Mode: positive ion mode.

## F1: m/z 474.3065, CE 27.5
57.0343 3 C3H5O+
61.0292 3 C2H5O2+
67.0551 2
69.0343 8 C4H5O+
69.0707 2
70.0659 2
71.0500 2
73.0292 4 C3H5O2+
79.0549 2
81.0341 3 C5H5O+
81.0706 2
85.0290 11 C4H5O2+
87.0446 3 C4H7O2+
93.0704 2
94.0657 1
95.0860 1
96.0813 5 C6H10N+
97.0289 5 C5H5O2+
99.0443 1
107.0857 2
109.0288 1
127.0392 3 C6H7O3+
292.2278 2 C18H30NO2+ loss of C6H14O6
294.2427 26 C18H32NO2+ loss of C6H12O6
312.2530 58 C18H34NO3+ loss of C6H10O5
313.2558 2
456.2959 3 C24H42NO7+ loss of H2O
474.3060 100 C24H44NO8+ precursor
Interpretation: The ion is C24H44NO8+. (p = 0.93).

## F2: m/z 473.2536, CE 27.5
55.0551 13 C4H7+
67.0551 20 C5H7+
79.0550 19 C6H7+
81.0341 17 C5H5O+
81.0706 18 C6H9+
91.0548 19 C7H7+
93.0705 13 C7H9+
95.0496 10 C6H7O+
95.0860 15 C7H11+
97.1017 11 C7H13+
105.0704 12 C8H9+
107.0495 17 C7H7O+
107.0858 9 C8H11+
117.0698 8 C9H9+
119.0860 8 C9H11+
121.0650 6 C8H9O+
125.0963 8 C8H13O+
129.0702 8 C10H9+
131.0862 8 C10H11+
145.0649 7 C10H9O+
145.1013 8 C11H13+
161.0603 11 C10H9O2+
189.0910 27 C12H13O2+
289.1445 9 C17H21O4+ loss of C10H16O3
381.2057 41 C24H29O4+ loss of C3H8O3
399.2175 6 C24H31O5+ loss of C3H6O2
455.2426 26 C27H35O6+ loss of H2O
473.2530 100 C27H37O7+ precursor
Interpretation: The ion is C27H37O7+. (p = 1.00).

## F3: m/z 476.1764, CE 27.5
55.0188 5 C3H3O+
69.0343 8 C4H5O+
79.0550 5 C6H7+
81.0343 9 C5H5O+
85.0291 18 C4H5O2+
87.0083 7 C3H3O3+
91.0548 3
97.0291 6 C5H5O2+
99.0444 3
103.0547 5 C8H7+
105.0188 5 C3H5O4+
105.0704 50 C8H9+
108.0448 4
109.0288 7 C6H5O2+
115.0546 10 C9H7+
118.0419 4
126.0552 2
127.0391 11 C6H7O3+
133.0650 55 C9H9O+
143.0605 3
145.0497 4 C6H9O4+
159.0293 4
161.0599 100 C10H9O2+
182.1177 2
193.0862 97 C11H13O3+
248.0766 3
Interpretation: C20H30NO12+; most likely C20H26O12 as [M+NH4]+. No structure assigned. Likely class: Organooxygen compounds. (p = 0.99).
Ranked candidates for C20H26O12 [M+NH4]+: COc1cc(C=CCO)cc(OC)c1OC1OC(COC(=O)CC(=O)O)C(O)C(O)C1O (in silico), p=20%; something else, p=80%

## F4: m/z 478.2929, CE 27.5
55.0552 10 C4H7+
57.0344 3
67.0551 18 C5H7+
69.0707 14 C5H9+
79.0550 6 C6H7+
81.0705 18 C6H9+
83.0862 5 C6H11+
91.0549 3
93.0704 5 C7H9+
95.0861 12 C7H11+
97.1018 2
98.0605 9 C5H8NO+
105.0702 2
107.0860 3
109.1016 4 C8H13+
121.1013 2
133.1014 2
306.2791 100 C20H36NO+ loss of C3H9O6P
307.2823 3
337.2737 41 C21H37O3+ loss of C2H8NO4P
Interpretation: LPE 18:2, C23H44NO7P, [M+H]+; lysophosphatidylethanolamine by its class-specific fragments. The chain is known only by its carbons and double bonds.

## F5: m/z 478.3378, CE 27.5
55.0551 4 C4H7+
56.0504 2 C3H6N+
60.0452 2 C2H6NO+
67.0551 4 C5H7+
69.0343 6 C4H5O+
69.0707 3 C5H9+
73.0292 2 C3H5O2+
79.0550 2 C6H7+
81.0342 2 C5H5O+
81.0705 4 C6H9+
83.0864 2 C6H11+
85.0291 14 C4H5O2+
86.0606 2 C4H8NO+
93.0705 2 C7H9+
95.0860 4 C7H11+
97.0289 5 C5H5O2+
109.0290 2 C6H5O2+
109.1014 2 C8H13+
114.0919 2 C6H12NO+
127.0392 3 C6H7O3+
236.2374 8 C16H30N+
254.2477 4 C16H32NO+
262.2530 3 C18H32N+
280.2635 26 C18H34NO+ loss of C6H14O7
298.2741 31 C18H36NO2+ loss of C6H12O6
316.2847 42 C18H38NO3+ loss of C6H10O5
460.3256 2
478.3376 100 C24H48NO8+ precursor
Interpretation: The ion is C24H48NO8+. Likely class: Fatty Acyls. (p = 0.97).

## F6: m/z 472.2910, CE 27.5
55.0187 7 C3H3O+
55.0551 16 C4H7+
57.0344 16 C3H5O+
67.0551 75 C5H7+
69.0708 7 C5H9+
71.0498 7 C4H7O+
79.0548 16 C6H7+
81.0341 8 C5H5O+
81.0706 28 C6H9+
83.0135 9 C4H3O2+
83.0497 8 C5H7O+
83.0861 12 C6H11+
91.0549 17 C7H7+
93.0706 18 C7H9+
95.0860 11 C7H11+
97.0654 6 C6H9O+
105.0704 9 C8H9+
107.0498 6 C7H7O+
107.0859 8 C8H11+
109.1016 81 C8H13+
119.0860 12 C9H11+
121.1013 8 C9H13+
135.1169 9 C10H15+
163.1120 19 C11H15O+
173.1176 21 C9H17O3+
229.1436 100 C12H21O4+
283.1543 87 C15H23O5+ loss of C9H19NO3
437.2539 71 C24H37O7+ loss of H2O + NH3
Interpretation: C24H42NO8+; most likely C24H38O8 as [M+NH4]+. No structure assigned. (p = 0.90).

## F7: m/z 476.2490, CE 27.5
55.0550 3
67.0548 4
69.0342 5 C4H5O+
69.0707 6 C5H9+
81.0341 4
81.0705 3
85.0290 12 C4H5O2+
87.0082 3
91.0548 3
93.0703 3
95.0861 5 C7H11+
97.0288 5 C5H5O2+
105.0704 6 C8H9+
107.0859 4
109.0285 4 C6H5O2+
119.0858 25 C9H11+
121.1013 3
127.0392 5 C6H7O3+
133.1012 22 C10H13+
145.0499 3
147.1169 3
175.1482 100 C13H19+
193.1586 4 C13H21O+
198.1126 3
234.2220 3
278.2481 5 C18H32NO+ loss of C4H6O9
296.2585 16 C18H34NO2+ loss of C4H4O8
314.2685 20 C18H36NO3+ loss of C4H2O7
Interpretation: The ion is C22H38NO10+. Likely class: Prenol lipids. (p = 0.99).

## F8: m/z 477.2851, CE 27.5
55.0551 44 C4H7+
67.0551 47 C5H7+
79.0550 48 C6H7+
81.0342 49 C5H5O+
81.0707 38 C6H9+
83.0862 24 C6H11+
91.0548 37 C7H7+
93.0705 32 C7H9+
95.0498 28 C6H7O+
95.0861 24 C7H11+
97.1017 35 C7H13+
105.0703 26 C8H9+
107.0496 28 C7H7O+
107.0860 24 C8H11+
119.0860 21 C9H11+
121.0651 30 C8H9O+
125.0963 26 C8H13O+
131.0858 19 C10H11+
193.1225 27 C12H17O2+
227.1275 27 C12H19O4+
233.1538 21 C15H21O2+
267.1593 43 C15H23O4+
367.2274 39 C24H31O3+ loss of C3H10O4
385.2378 61 C24H33O4+ loss of C3H8O3
403.2482 25 C24H35O5+ loss of C3H6O2
433.2581 21 C25H37O6+ loss of C2H4O
459.2747 100 C27H39O6+ loss of H2O
477.2850 67 C27H41O7+ precursor
Interpretation: The ion is C27H41O7+. (p = 0.95).

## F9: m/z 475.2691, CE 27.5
55.0551 20 C4H7+
67.0551 23 C5H7+
69.0707 7 C5H9+
79.0549 21 C6H7+
81.0341 11 C5H5O+
81.0706 18 C6H9+
83.0862 9 C6H11+
91.0548 16 C7H7+
93.0704 14 C7H9+
95.0497 12 C6H7O+
95.0861 12 C7H11+
97.0653 8 C6H9O+
97.1018 14 C7H13+
105.0704 13 C8H9+
107.0860 12 C8H11+
117.0700 8 C9H9+
119.0858 8 C9H11+
125.0960 10 C8H13O+
131.0857 9 C10H11+
145.0649 8 C10H9O+
161.0598 19 C10H9O2+
163.1121 7 C11H15O+
289.1437 14 C17H21O4+ loss of C10H18O3
365.2117 8 C24H29O3+ loss of C3H10O4
383.2219 49 C24H31O4+ loss of C3H8O3
401.2323 21 C24H33O5+ loss of C3H6O2
457.2590 41 C27H37O6+ loss of H2O
475.2691 100 C27H39O7+ precursor
Interpretation: The ion is C27H39O7+. (p = 0.97).

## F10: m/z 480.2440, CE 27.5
55.0188 4
55.0551 6 C4H7+
60.0452 5
67.0550 9 C5H7+
79.0549 14 C6H7+
81.0342 8 C5H5O+
81.0706 13 C6H9+
83.0861 7 C6H11+
85.0292 9 C4H5O2+
91.0548 7 C7H7+
93.0704 18 C7H9+
95.0498 5 C6H7O+
95.0860 15 C7H11+
97.0291 5 C5H5O2+
107.0495 6 C7H7O+
107.0860 14 C8H11+
117.0702 4 C9H9+
119.0860 6 C9H11+
121.1015 9 C9H13+
135.1170 22 C10H15+
145.1012 17 C11H13+
154.0863 5 C8H12NO2+
163.1117 34 C11H15O+
181.1225 7 C11H17O2+
227.1279 40 C12H19O4+
283.1540 100 C15H23O5+ loss of C6H15NO6
444.2579 5
462.2704 14
Interpretation: C21H38NO11+; most likely C21H34O11 as [M+NH4]+. No structure assigned. (p = 0.97).

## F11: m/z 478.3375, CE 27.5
55.0551 2 C4H7+
57.0343 2 C3H5O+
61.0293 2 C2H5O2+
67.0550 4 C5H7+
69.0343 8 C4H5O+
69.0707 2 C5H9+
70.0659 11 C4H8N+
71.0498 1
73.0291 2 C3H5O2+
79.0548 2
81.0342 3 C5H5O+
81.0705 6 C6H9+
85.0290 15 C4H5O2+
87.0446 2 C4H7O2+
93.0705 2 C7H9+
95.0862 5 C7H11+
97.0290 5 C5H5O2+
109.0286 2
109.1015 2 C8H13+
127.0393 3 C6H7O3+
262.2532 2 C18H32N+
280.2635 19 C18H34NO+ loss of C6H14O7
298.2740 35 C18H36NO2+ loss of C6H12O6
316.2846 46 C18H38NO3+ loss of C6H10O5
317.2872 1
340.2841 1
460.3257 2
478.3375 100 C24H48NO8+ precursor
Interpretation: The ion is C24H48NO8+. Likely class: Fatty Acyls. (p = 0.97).

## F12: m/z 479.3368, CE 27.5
55.0551 18 C4H7+
67.0551 31 C5H7+
69.0707 34 C5H9+
79.0550 20 C6H7+
81.0342 9 C5H5O+
81.0706 50 C6H9+
83.0862 12 C6H11+
91.0549 17 C7H7+
93.0704 18 C7H9+
95.0496 9 C6H7O+
95.0861 35 C7H11+
105.0702 15 C8H9+
107.0859 9 C8H11+
109.1015 20 C8H13+
119.0859 10 C9H11+
121.1017 7 C9H13+
123.1174 9 C9H15+
153.0184 9 C7H5O4+
181.0497 14 C9H9O4+
189.0912 14 C12H13O2+
195.0653 29 C10H11O4+
209.0807 16 C11H13O4+
223.0969 20 C12H15O4+
237.1122 20 C13H17O4+
249.1125 14 C14H17O4+
257.0449 8
443.3163 100 C28H43O4+ loss of 2 H2O
461.3282 57 C28H45O5+ loss of H2O
Interpretation: The ion is C28H47O6+. (p = 0.97).

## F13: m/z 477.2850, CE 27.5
55.0551 55 C4H7+
67.0551 51 C5H7+
79.0549 54 C6H7+
81.0342 34 C5H5O+
81.0706 54 C6H9+
83.0862 28 C6H11+
91.0548 35 C7H7+
93.0705 34 C7H9+
95.0497 29 C6H7O+
95.0860 21 C7H11+
97.1017 53 C7H13+
105.0704 28 C8H9+
107.0496 30 C7H7O+
107.0860 33 C8H11+
117.0703 19 C9H9+
119.0859 18 C9H11+
121.0651 24 C8H9O+
125.0963 41 C8H13O+
145.0648 20 C10H9O+
189.1125 22 C9H17O4+
193.1224 19 C12H17O2+
267.1590 24 C15H23O4+
349.2167 20 C24H29O2+ loss of C3H12O5
367.2266 55 C24H31O3+ loss of C3H10O4
385.2376 100 C24H33O4+ loss of C3H8O3
403.2478 30 C24H35O5+ loss of C3H6O2
459.2741 96 C27H39O6+ loss of H2O
477.2851 79 C27H41O7+ precursor
Interpretation: The ion is C27H41O7+. (p = 0.95).

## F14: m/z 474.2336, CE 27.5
67.0551 4
69.0706 4
71.0499 14 C4H7O+
79.0549 4 C6H7+
81.0707 6 C6H9+
83.0862 3
85.0291 6 C4H5O2+
85.0654 8 C5H9O+
91.0547 7 C7H7+
93.0704 12 C7H9+
95.0861 11 C7H11+
97.0654 18 C6H9O+
105.0185 3
105.0703 13 C8H9+
107.0859 19 C8H11+
109.0652 6 C7H9O+
111.0809 5 C7H11O+
119.0858 9 C9H11+
120.0814 4
121.1014 30 C9H13+
131.0856 8 C10H11+
133.1013 93 C10H13+
135.0805 15 C9H11O+
147.1170 17 C11H15+
149.1326 16 C11H17+
173.1326 22 C13H17+
191.1430 100 C13H19O+
209.1529 4
Interpretation: C22H36NO10+; most likely C22H32O10 as [M+NH4]+. No structure assigned. (p = 0.99).

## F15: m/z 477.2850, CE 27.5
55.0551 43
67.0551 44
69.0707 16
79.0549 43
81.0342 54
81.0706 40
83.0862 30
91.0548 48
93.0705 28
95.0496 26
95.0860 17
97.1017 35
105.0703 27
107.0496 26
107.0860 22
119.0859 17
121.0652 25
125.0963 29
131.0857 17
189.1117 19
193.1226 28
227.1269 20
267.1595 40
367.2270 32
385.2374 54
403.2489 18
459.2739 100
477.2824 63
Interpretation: No confident match or formula.

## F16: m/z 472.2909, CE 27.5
55.0551 4
67.0551 4
69.0708 4
81.0705 3
94.0658 2
95.0860 2
109.1016 2
122.0604 16 C7H8NO+
123.0682 10 C7H9NO+•
134.0601 2
136.0758 7 C8H10NO+
148.0759 3
150.0915 3
274.2166 77 C18H28NO+ loss of C6H14O7
292.2272 41 C18H30NO2+ loss of C6H12O6
310.2376 100 C18H32NO3+ loss of C6H10O5
472.2909 13 C24H42NO8+ precursor
Interpretation: C24H42NO8+; most likely C24H41NO8 as [M+H]+. No structure assigned. (p = 0.96).

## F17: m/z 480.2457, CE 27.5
55.0551 8 C4H7+
67.0551 8 C5H7+
79.0550 10 C6H7+
81.0342 6 C5H5O+
81.0706 11 C6H9+
83.0134 6 C4H3O2+
83.0498 6 C5H7O+
83.0863 8 C6H11+
85.0291 10 C4H5O2+
91.0549 8 C7H7+
93.0705 12 C7H9+
95.0861 7 C7H11+
107.0497 6 C7H7O+
107.0861 7 C8H11+
135.1170 7 C10H15+
145.1014 9 C11H13+
163.1119 16 C11H15O+
209.1172 9 C12H17O3+
227.1278 9 C12H19O4+
280.2636 5 C18H34NO+ loss of C3H4O10
282.2705 7
283.1541 100 C15H23O5+ loss of C6H15NO6
298.2740 6
299.2780 6
300.2807 9
316.2848 7
317.2879 8
318.2910 11
Interpretation: C21H38NO11+; most likely C21H34O11 as [M+NH4]+. No structure assigned. (p = 0.94).

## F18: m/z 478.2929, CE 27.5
55.0551 12 C4H7+
57.0344 3
62.0610 17 C2H8NO+
67.0551 24 C5H7+
69.0706 13 C5H9+
79.0549 9 C6H7+
81.0706 26 C6H9+
83.0863 6 C6H11+
91.0548 6 C7H7+
93.0704 8 C7H9+
95.0861 18 C7H11+
97.1017 3
98.0606 8 C5H8NO+
98.9847 4 H4O4P+
105.0701 5 C8H9+
107.0859 6 C8H11+
109.1014 6 C8H13+
119.0858 4
121.1012 3
123.1170 3
133.1011 3
216.0643 3
263.2369 3
306.2791 100 C20H36NO+ loss of C3H9O6P
307.2832 3
337.2737 52 C21H37O3+ loss of C2H8NO4P
460.2818 6 C23H43NO6P+ loss of H2O
478.2875 6
Interpretation: Level 3: LPE 18:2 | C23H44NO7P | [M+H]+.

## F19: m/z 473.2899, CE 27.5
55.0551 18 C4H7+
67.0551 46 C5H7+
69.0707 9 C5H9+
79.0549 58 C6H7+
81.0342 88 C5H5O+
81.0706 37 C6H9+
83.0498 10 C5H7O+
83.0861 21 C6H11+
91.0548 54 C7H7+
93.0704 44 C7H9+
95.0497 36 C6H7O+
95.0861 20 C7H11+
105.0704 37 C8H9+
107.0496 10 C7H7O+
107.0860 15 C8H11+
117.0701 9 C9H9+
119.0858 27 C9H11+
129.0701 20 C10H9+
131.0858 14 C10H11+
133.1013 10 C10H13+
147.1169 31 C11H15+
157.1015 11 C12H13+
171.1168 19 C13H15+
175.1120 9 C12H15O+
189.1274 10 C13H17O+
193.1225 24 C12H17O2+
207.1382 23 C13H19O2+
473.2910 100 C28H41O6+ precursor
Interpretation: The ion is C28H41O6+. (p = 0.98).

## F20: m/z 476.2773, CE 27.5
55.0552 11 C4H7+
57.0343 7 C3H5O+
62.0609 32 C2H8NO+
67.0551 31 C5H7+
69.0708 9 C5H9+
79.0550 20 C6H7+
81.0343 5 C5H5O+
81.0706 27 C6H9+
91.0549 14 C7H7+
93.0705 24 C7H9+
95.0496 5 C6H7O+
95.0861 24 C7H11+
98.9845 9 H4O4P+
105.0704 8 C8H9+
107.0498 4
107.0860 13 C8H11+
109.1013 8 C8H13+
119.0860 8 C9H11+
121.1012 8 C9H13+
131.0858 5 C10H11+
133.1015 6 C10H13+
135.1169 7 C10H15+
147.1168 4
243.2113 4
261.2219 7 C18H29O+
304.2633 17 C20H34NO+ loss of C3H9O6P
335.2581 100 C21H35O3+ loss of C2H8NO4P
458.2662 15 C23H41NO6P+ loss of H2O
Interpretation: LPE 18:3, C23H42NO7P, [M+H]+; lysophosphatidylethanolamine by its class-specific fragments. Double-bond position and branching are not determined.

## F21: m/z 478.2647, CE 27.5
55.0551 11 C4H7+
67.0551 10 C5H7+
69.0343 6 C4H5O+
69.0707 10 C5H9+
79.0549 9 C6H7+
81.0342 11 C5H5O+
81.0706 15 C6H9+
83.0862 11 C6H11+
85.0291 18 C4H5O2+
87.0083 7 C3H3O3+
91.0547 7 C7H7+
93.0704 19 C7H9+
95.0861 37 C7H11+
97.0289 9 C5H5O2+
97.1016 7 C7H13+
105.0186 12 C3H5O4+
105.0702 8 C8H9+
107.0859 40 C8H11+
109.0287 7 C6H5O2+
109.1015 11 C8H13+
121.1014 66 C9H13+
127.0391 12 C6H7O3+
135.1170 16 C10H15+
145.0495 6 C6H9O4+
177.1639 100 C13H21+
195.1746 10 C13H23O+
386.2411 7
460.2753 13
Interpretation: C22H40NO10+; most likely C22H36O10 as [M+NH4]+. No structure assigned. (p = 0.98).

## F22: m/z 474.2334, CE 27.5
67.0550 5 C5H7+
69.0343 5 C4H5O+
71.0500 5 C4H7O+
81.0705 5 C6H9+
85.0291 15 C4H5O2+
87.0083 5 C3H3O3+
91.0549 5 C7H7+
93.0705 5 C7H9+
95.0496 5 C6H7O+
95.0860 5 C7H11+
97.0289 5 C5H5O2+
105.0188 5 C3H5O4+
105.0703 10 C8H9+
107.0860 8 C8H11+
109.0651 63 C7H9O+
109.1015 17 C8H13+
121.1015 5 C9H13+
123.0807 8 C8H11O+
127.0392 8 C6H7O3+
131.0856 19 C10H11+
133.1012 42 C10H13+
135.0805 28 C9H11O+
145.1012 5 C11H13+
147.1169 4 C11H15+
173.1326 36 C13H17+
191.1430 100 C13H19O+
209.1536 50 C13H21O2+
271.0599 21
Interpretation: C22H36NO10+; most likely C22H32O10 as [M+NH4]+. No structure assigned. (p = 0.99).

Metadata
Study organism: Causonis japonica
Acquired on: Q Exactive
Title: Reference metabolome of Causonis japonica, several tissues, redundant spectra removed
